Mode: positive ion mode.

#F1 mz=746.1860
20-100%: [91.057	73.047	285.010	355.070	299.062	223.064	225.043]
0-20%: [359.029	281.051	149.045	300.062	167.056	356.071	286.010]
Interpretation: No confident match or formula. RT 8.0 min.

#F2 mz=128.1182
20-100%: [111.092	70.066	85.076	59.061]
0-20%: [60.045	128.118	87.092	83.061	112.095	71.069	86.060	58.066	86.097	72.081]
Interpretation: Composition C6H14N3+; not identified further. RT 8.1 min.
Assigned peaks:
59.061 C2H7N2+ (C4H7N lost)
70.066 C4H8N+ (C2H6N2 lost)
83.061 C4H7N2+ (C2H7N lost)
85.076 C4H9N2+ (C2H5N lost)
87.092 C4H11N2+ (C2H3N lost)
111.092 C6H11N2+ (NH3 lost)
128.118 C6H14N3+ (precursor)
Ranked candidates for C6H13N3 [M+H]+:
2-(2-methyl-4,5-dihydroimidazol-1-yl)ethanamine, CC1=NCCN1CCN 0.10
none of these 0.90

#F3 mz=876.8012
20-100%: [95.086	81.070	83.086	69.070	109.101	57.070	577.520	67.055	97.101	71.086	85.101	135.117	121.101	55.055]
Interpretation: triacylglycerol; TG 52:2; C55H102O6; [M+NH4]+. RT 7.9 min.
Assigned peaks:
55.055 C4H7+
57.070 C4H9+
67.055 C5H7+
69.070 C5H9+
71.086 C5H11+
81.070 C6H9+
83.086 C6H11+
85.101 C6H13+
95.086 C7H11+
97.101 C7H13+
109.101 C8H13+
121.101 C9H13+
135.117 C10H15+
577.520 C37H69O4+

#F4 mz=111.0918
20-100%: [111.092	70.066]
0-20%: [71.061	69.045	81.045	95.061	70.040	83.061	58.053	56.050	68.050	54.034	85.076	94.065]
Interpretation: Composition C6H11N2+; not identified further. RT 7.7 min.
Assigned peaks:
54.034 C3H4N+ (C3H7N lost)
56.050 C3H6N+ (C3H5N lost)
68.050 C4H6N+ (C2H5N lost)
69.045 C3H5N2+ (C3H6 lost)
70.066 C4H8N+ (C2H3N lost)
71.061 C3H7N2+ (C3H4 lost)
81.045 C4H5N2+ (C2H6 lost)
83.061 C4H7N2+ (C2H4 lost)
85.076 C4H9N2+ (C2H2 lost)
94.065 C6H8N+ (NH3 lost)
95.061 C5H7N2+ (CH4 lost)
111.092 C6H11N2+ (precursor)

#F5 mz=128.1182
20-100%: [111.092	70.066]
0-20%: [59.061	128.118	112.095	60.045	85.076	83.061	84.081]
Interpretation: Composition C6H14N3+; not identified further. RT 7.8 min.
Assigned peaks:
59.061 C2H7N2+ (C4H7N lost)
70.066 C4H8N+ (C2H6N2 lost)
83.061 C4H7N2+ (C2H7N lost)
85.076 C4H9N2+ (C2H5N lost)
111.092 C6H11N2+ (NH3 lost)
128.118 C6H14N3+ (precursor)
Ranked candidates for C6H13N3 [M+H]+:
2-(2-methyl-4,5-dihydroimidazol-1-yl)ethanamine, CC1=NCCN1CCN 0.10
none of these 0.90

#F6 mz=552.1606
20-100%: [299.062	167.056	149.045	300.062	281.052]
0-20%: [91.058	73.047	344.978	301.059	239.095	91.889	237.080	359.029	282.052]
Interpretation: Unassigned. RT 7.7 min.

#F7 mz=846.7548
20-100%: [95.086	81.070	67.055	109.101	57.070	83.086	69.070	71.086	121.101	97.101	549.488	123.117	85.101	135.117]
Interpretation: triacylglycerol; TG 50:3; C53H96O6; [M+NH4]+. RT 7.9 min.
Assigned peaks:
57.070 C4H9+
67.055 C5H7+
69.070 C5H9+
71.086 C5H11+
81.070 C6H9+
83.086 C6H11+
85.101 C6H13+
95.086 C7H11+
97.101 C7H13+
109.101 C8H13+
121.101 C9H13+
123.117 C9H15+
135.117 C10H15+
549.488 C35H65O4+

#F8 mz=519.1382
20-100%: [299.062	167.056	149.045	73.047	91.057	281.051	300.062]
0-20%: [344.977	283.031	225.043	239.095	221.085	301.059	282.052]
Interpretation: Not annotated. RT 8.0 min.

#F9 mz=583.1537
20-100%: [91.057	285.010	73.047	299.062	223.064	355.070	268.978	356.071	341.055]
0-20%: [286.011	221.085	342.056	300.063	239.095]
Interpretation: No confident match or formula. RT 8.1 min.

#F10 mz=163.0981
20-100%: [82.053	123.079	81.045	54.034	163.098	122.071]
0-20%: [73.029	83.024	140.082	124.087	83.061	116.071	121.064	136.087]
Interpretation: Composition C8H11N4+; not identified further. RT 8.1 min.
Assigned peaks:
54.034 C3H4N+
81.045 C4H5N2+ (C4H6N2 lost)
83.061 C4H7N2+ (C4H4N2 lost)
122.071 C6H8N3+ (C2H3N lost)
123.079 C6H9N3+•
124.087 C6H10N3+ (C2HN lost)
136.087 C7H10N3+ (HCN lost)
163.098 C8H11N4+ (precursor)

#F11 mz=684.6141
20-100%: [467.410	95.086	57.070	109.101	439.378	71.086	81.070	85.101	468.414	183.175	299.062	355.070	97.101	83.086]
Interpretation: [M+NH4]+ of TG 38:0, C41H78O6 (rule-based lipid annotation). RT 7.9 min.
Assigned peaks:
57.070 C4H9+
71.086 C5H11+
81.070 C6H9+
83.086 C6H11+
85.101 C6H13+
95.086 C7H11+
97.101 C7H13+
109.101 C8H13+
183.175 C12H23O+
439.378 C27H51O4+
467.410 C29H55O4+

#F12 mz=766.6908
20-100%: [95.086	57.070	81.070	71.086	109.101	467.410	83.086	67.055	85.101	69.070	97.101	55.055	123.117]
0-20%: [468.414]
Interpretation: Ion formula probably C47H92NO6+. RT 8.0 min.
Assigned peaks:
55.055 C4H7+
57.070 C4H9+
67.055 C5H7+
69.070 C5H9+
71.086 C5H11+
81.070 C6H9+
83.086 C6H11+
85.101 C6H13+
95.086 C7H11+
97.101 C7H13+
109.101 C8H13+
123.117 C9H15+
467.410 C29H55O4+

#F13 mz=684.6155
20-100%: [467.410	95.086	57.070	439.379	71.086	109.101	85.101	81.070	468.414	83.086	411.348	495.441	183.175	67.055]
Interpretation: triacylglycerol; TG 38:0; C41H78O6; [M+NH4]+. RT 8.0 min.
Assigned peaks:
57.070 C4H9+
67.055 C5H7+
71.086 C5H11+
81.070 C6H9+
83.086 C6H11+
85.101 C6H13+
95.086 C7H11+
109.101 C8H13+
183.175 C12H23O+
411.348 C25H47O4+
439.379 C27H51O4+
467.410 C29H55O4+
495.441 C31H59O4+

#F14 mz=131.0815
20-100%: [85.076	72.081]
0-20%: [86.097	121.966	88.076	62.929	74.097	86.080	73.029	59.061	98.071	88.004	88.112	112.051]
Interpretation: C5H11N2O2+; most likely C5H10N2O2 as [M+H]+. No structure assigned. Likely class: Carboxylic acids and derivatives. RT 8.1 min.
Assigned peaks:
59.061 C2H7N2+ (C3H4O2 lost)
72.081 C4H10N+ (CHNO2 lost)
73.029 C3H5O2+ (C2H6N2 lost)
85.076 C4H9N2+ (CH2O2 lost)
88.076 C4H10NO+ (HNCO lost)
Ranked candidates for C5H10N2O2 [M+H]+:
5-methylpyrazolidine-3-carboxylic acid, CC1CC(C(=O)O)NN1 0.07
O=C(O)C1CCCNN1 0.06
2-(1-aminoethylideneamino)propanoic acid, CC(N)=NC(C)C(=O)O 0.03
none of these 0.84

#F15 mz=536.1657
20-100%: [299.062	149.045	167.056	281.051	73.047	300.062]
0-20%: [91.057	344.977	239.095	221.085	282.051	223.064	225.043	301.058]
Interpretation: Unassigned. RT 8.0 min.

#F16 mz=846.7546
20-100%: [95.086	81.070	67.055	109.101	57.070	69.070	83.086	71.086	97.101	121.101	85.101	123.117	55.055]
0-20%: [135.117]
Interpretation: C53H100NO6+; most likely C53H96O6 as [M+NH4]+. No structure assigned. Likely class: Glycerolipids. RT 8.1 min.
Assigned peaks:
55.055 C4H7+
57.070 C4H9+
67.055 C5H7+
69.070 C5H9+
71.086 C5H11+
81.070 C6H9+
83.086 C6H11+
85.101 C6H13+
95.086 C7H11+
97.101 C7H13+
109.101 C8H13+
121.101 C9H13+
123.117 C9H15+
135.117 C10H15+

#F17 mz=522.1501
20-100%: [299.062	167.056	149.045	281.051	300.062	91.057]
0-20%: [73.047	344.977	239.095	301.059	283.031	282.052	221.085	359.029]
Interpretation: Not annotated. RT 7.9 min.

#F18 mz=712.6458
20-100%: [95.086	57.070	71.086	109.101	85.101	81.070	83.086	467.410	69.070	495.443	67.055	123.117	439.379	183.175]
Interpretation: Level 3: TG 40:0 | C43H82O6 | [M+NH4]+. RT 7.8 min.
Assigned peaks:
57.070 C4H9+
67.055 C5H7+
69.070 C5H9+
71.086 C5H11+
81.070 C6H9+
83.086 C6H11+
85.101 C6H13+
95.086 C7H11+
109.101 C8H13+
123.117 C9H15+
183.175 C12H23O+
439.379 C27H51O4+
467.410 C29H55O4+
495.443 C31H59O4+

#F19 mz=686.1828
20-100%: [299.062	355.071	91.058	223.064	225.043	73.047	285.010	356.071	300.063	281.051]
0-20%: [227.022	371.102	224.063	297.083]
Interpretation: Unassigned. RT 7.8 min.

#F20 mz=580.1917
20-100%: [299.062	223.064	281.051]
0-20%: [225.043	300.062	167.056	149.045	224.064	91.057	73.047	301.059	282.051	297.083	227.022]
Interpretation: No confident match or formula. RT 8.1 min.

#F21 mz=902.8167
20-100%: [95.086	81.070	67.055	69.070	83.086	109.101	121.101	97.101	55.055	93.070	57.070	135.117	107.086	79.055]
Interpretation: triacylglycerol; TG 54:3; C57H104O6; [M+NH4]+. RT 7.7 min.
Assigned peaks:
55.055 C4H7+
57.070 C4H9+
67.055 C5H7+
69.070 C5H9+
79.055 C6H7+
81.070 C6H9+
83.086 C6H11+
93.070 C7H9+
95.086 C7H11+
97.101 C7H13+
107.086 C8H11+
109.101 C8H13+
121.101 C9H13+
135.117 C10H15+

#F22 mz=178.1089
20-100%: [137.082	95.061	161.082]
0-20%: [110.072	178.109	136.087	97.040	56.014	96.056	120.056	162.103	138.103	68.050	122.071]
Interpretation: Composition C8H12N5+; not identified further. RT 7.8 min.
Assigned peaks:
68.050 C4H6N+
95.061 C5H7N2+ (C3H5N3 lost)
96.056 C4H6N3+ (C4H6N2 lost)
110.072 C5H8N3+ (C3H4N2 lost)
120.056 C6H6N3+ (C2H6N2 lost)
122.071 C6H8N3+ (C2H4N2 lost)
136.087 C7H10N3+ (CH2N2 lost)
137.082 C6H9N4+ (C2H3N lost)
138.103 C7H12N3+ (CN2 lost)
161.082 C8H9N4+ (NH3 lost)
178.109 C8H12N5+ (precursor)

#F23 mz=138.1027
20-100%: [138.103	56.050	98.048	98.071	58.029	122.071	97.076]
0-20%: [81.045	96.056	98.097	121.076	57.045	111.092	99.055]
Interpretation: Composition C7H12N3+; not identified further. RT 7.9 min.
Assigned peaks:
56.050 C3H6N+ (C4H6N2 lost)
57.045 C2H5N2+ (C5H7N lost)
81.045 C4H5N2+ (C3H7N lost)
96.056 C4H6N3+ (C3H6 lost)
97.076 C5H9N2+ (C2H3N lost)
98.071 C4H8N3+ (C3H4 lost)
98.097 C6H12N+ (CN2 lost)
111.092 C6H11N2+ (HCN lost)
121.076 C7H9N2+ (NH3 lost)
122.071 C6H8N3+ (CH4 lost)
138.103 C7H12N3+ (precursor)

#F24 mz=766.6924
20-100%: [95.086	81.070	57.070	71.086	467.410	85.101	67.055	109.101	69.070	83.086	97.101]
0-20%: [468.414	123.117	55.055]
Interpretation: triacylglycerol; TG 44:1; C47H88O6; [M+NH4]+. Only the total of carbons and double bonds is known. RT 7.8 min.
Assigned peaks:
55.055 C4H7+
57.070 C4H9+
67.055 C5H7+
69.070 C5H9+
71.086 C5H11+
81.070 C6H9+
83.086 C6H11+
85.101 C6H13+
95.086 C7H11+
97.101 C7H13+
109.101 C8H13+
123.117 C9H15+
467.410 C29H55O4+

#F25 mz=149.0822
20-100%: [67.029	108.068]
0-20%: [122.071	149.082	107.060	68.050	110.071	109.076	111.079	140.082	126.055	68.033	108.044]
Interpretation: Composition C7H9N4+; not identified further. RT 8.0 min.
Assigned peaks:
67.029 C3H3N2+ (C4H6N2 lost)
68.050 C4H6N+ (C3H3N3 lost)
107.060 C6H7N2+ (CH2N2 lost)
108.068 C6H8N2+•
122.071 C6H8N3+ (HCN lost)
149.082 C7H9N4+ (precursor)

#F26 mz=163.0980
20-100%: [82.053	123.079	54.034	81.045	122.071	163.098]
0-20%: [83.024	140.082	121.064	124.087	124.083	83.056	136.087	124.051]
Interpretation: Composition C8H11N4+; not identified further. RT 7.9 min.
Assigned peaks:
54.034 C3H4N+
81.045 C4H5N2+ (C4H6N2 lost)
122.071 C6H8N3+ (C2H3N lost)
123.079 C6H9N3+•
124.087 C6H10N3+ (C2HN lost)
136.087 C7H10N3+ (HCN lost)
163.098 C8H11N4+ (precursor)

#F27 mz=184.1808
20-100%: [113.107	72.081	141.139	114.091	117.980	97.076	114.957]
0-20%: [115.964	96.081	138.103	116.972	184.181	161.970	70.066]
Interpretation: Composition C10H22N3+; not identified further. RT 7.9 min.
Assigned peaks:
70.066 C4H8N+
72.081 C4H10N+
96.081 C6H10N+ (C4H12N2 lost)
97.076 C5H9N2+ (C5H13N lost)
113.107 C6H13N2+ (C4H9N lost)
141.139 C8H17N2+ (C2H5N lost)
184.181 C10H22N3+ (precursor)

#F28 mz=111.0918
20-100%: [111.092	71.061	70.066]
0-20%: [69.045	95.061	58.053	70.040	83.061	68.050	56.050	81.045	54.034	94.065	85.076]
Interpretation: Composition C6H11N2+; not identified further. RT 7.9 min.
Assigned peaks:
54.034 C3H4N+ (C3H7N lost)
56.050 C3H6N+ (C3H5N lost)
68.050 C4H6N+ (C2H5N lost)
69.045 C3H5N2+ (C3H6 lost)
70.066 C4H8N+ (C2H3N lost)
71.061 C3H7N2+ (C3H4 lost)
81.045 C4H5N2+ (C2H6 lost)
83.061 C4H7N2+ (C2H4 lost)
85.076 C4H9N2+ (C2H2 lost)
94.065 C6H8N+ (NH3 lost)
95.061 C5H7N2+ (CH4 lost)
111.092 C6H11N2+ (precursor)

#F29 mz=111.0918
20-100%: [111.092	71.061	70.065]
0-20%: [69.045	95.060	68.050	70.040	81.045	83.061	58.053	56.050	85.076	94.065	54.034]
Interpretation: Composition C6H11N2+; not identified further. RT 8.1 min.
Assigned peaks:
54.034 C3H4N+ (C3H7N lost)
56.050 C3H6N+ (C3H5N lost)
68.050 C4H6N+ (C2H5N lost)
69.045 C3H5N2+ (C3H6 lost)
70.065 C4H8N+ (C2H3N lost)
71.061 C3H7N2+ (C3H4 lost)
81.045 C4H5N2+ (C2H6 lost)
83.061 C4H7N2+ (C2H4 lost)
85.076 C4H9N2+ (C2H2 lost)
94.065 C6H8N+ (NH3 lost)
95.060 C5H7N2+ (CH4 lost)
111.092 C6H11N2+ (precursor)

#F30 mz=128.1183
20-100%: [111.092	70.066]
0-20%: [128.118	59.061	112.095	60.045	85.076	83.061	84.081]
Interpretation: Composition C6H14N3+; not identified further. RT 7.9 min.
Assigned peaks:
59.061 C2H7N2+ (C4H7N lost)
70.066 C4H8N+ (C2H6N2 lost)
83.061 C4H7N2+ (C2H7N lost)
85.076 C4H9N2+ (C2H5N lost)
111.092 C6H11N2+ (NH3 lost)
128.118 C6H14N3+ (precursor)
Ranked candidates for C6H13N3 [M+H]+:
2-(2-methyl-4,5-dihydroimidazol-1-yl)ethanamine, CC1=NCCN1CCN 0.10
none of these 0.90

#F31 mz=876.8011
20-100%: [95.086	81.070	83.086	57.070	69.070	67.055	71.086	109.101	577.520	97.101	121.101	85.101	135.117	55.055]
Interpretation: [M+NH4]+ of TG 52:2, C55H102O6 (rule-based lipid annotation). RT 8.0 min.
Assigned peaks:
55.055 C4H7+
57.070 C4H9+
67.055 C5H7+
69.070 C5H9+
71.086 C5H11+
81.070 C6H9+
83.086 C6H11+
85.101 C6H13+
95.086 C7H11+
97.101 C7H13+
109.101 C8H13+
121.101 C9H13+
135.117 C10H15+
577.520 C37H69O4+

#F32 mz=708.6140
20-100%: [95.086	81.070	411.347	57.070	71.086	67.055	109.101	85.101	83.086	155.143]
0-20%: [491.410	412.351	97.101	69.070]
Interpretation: Lipid: TG 40:2 (C43H78O6, [M+NH4]+). RT 8.0 min.
Assigned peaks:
57.070 C4H9+
67.055 C5H7+
69.070 C5H9+
71.086 C5H11+
81.070 C6H9+
83.086 C6H11+
85.101 C6H13+
95.086 C7H11+
97.101 C7H13+
109.101 C8H13+
155.143 C10H19O+
411.347 C25H47O4+
491.410 C31H55O4+

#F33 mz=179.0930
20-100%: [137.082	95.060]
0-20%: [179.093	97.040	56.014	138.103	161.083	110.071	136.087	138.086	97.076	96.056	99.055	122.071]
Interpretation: Composition C8H11N4O+; not identified further. RT 7.8 min.
Assigned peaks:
56.014 C2H2NO+
95.060 C5H7N2+ (C3H4N2O lost)
96.056 C4H6N3+ (C4H5NO lost)
97.040 C4H5N2O+ (C4H6N2 lost)
97.076 C5H9N2+ (C3H2N2O lost)
99.055 C4H7N2O+ (C4H4N2 lost)
110.071 C5H8N3+ (C3H3NO lost)
122.071 C6H8N3+ (C2H3NO lost)
136.087 C7H10N3+ (HNCO lost)
137.082 C6H9N4+ (C2H2O lost)
161.083 C8H9N4+ (H2O lost)
179.093 C8H11N4O+ (precursor)

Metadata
MS platform: Q Exactive
Sample: method: solvent blank; run type: blank
Accession: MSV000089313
